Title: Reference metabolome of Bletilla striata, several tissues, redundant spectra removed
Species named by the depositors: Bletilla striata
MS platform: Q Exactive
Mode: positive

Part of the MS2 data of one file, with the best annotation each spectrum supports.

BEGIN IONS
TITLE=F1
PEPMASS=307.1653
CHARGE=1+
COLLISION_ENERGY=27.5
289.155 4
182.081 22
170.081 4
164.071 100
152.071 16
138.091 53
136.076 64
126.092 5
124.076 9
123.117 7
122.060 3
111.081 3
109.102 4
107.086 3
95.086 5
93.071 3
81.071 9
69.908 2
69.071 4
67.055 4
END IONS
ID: Ion formula probably C16H23N2O4+. Estimated probability 0.72.

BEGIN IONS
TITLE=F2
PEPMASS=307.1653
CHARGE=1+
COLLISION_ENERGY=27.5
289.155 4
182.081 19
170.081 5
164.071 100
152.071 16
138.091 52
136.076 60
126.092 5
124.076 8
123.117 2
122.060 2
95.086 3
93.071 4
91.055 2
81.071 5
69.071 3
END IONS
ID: Ion formula probably C16H23N2O4+. Estimated probability 0.72.

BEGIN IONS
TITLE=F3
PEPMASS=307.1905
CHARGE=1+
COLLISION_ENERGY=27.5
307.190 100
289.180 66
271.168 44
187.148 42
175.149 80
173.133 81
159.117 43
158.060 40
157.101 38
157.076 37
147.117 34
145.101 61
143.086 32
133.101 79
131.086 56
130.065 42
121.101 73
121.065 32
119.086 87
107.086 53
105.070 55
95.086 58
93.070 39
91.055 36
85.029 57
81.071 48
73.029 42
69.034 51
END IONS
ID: Composition C18H27O4+; not identified further. Estimated probability 1.00.

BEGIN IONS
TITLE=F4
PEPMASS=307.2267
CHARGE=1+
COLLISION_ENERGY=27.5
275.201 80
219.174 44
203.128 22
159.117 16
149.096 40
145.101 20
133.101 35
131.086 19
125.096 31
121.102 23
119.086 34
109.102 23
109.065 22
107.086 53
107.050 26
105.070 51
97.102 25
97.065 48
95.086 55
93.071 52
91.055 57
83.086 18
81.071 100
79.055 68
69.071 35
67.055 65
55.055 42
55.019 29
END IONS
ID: Fragments: 275.201 C18H27O2+, 81.071 C6H9+. Composition C19H31O3+; not identified further. Estimated probability 1.00.
Structure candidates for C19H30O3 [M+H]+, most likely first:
CCC=CCC1C(=O)C=CC1CCCCCCCC(=O)OC (0.10)
none of these (0.90)

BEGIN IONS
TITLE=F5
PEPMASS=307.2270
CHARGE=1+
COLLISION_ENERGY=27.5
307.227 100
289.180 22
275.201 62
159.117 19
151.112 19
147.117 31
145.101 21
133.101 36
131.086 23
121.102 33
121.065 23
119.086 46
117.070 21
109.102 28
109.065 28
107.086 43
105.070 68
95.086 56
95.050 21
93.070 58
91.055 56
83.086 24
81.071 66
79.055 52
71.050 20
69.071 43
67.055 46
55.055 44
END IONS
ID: Assigned ions: 275.201 C18H27O2+, 105.070 C8H9+, 81.071 C6H9+. Composition C19H31O3+; not identified further. Estimated probability 1.00.
Structure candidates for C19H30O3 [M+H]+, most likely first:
CCC=CCC1C(=O)C=CC1CCCCCCCC(=O)OC (0.10)
none of these (0.90)
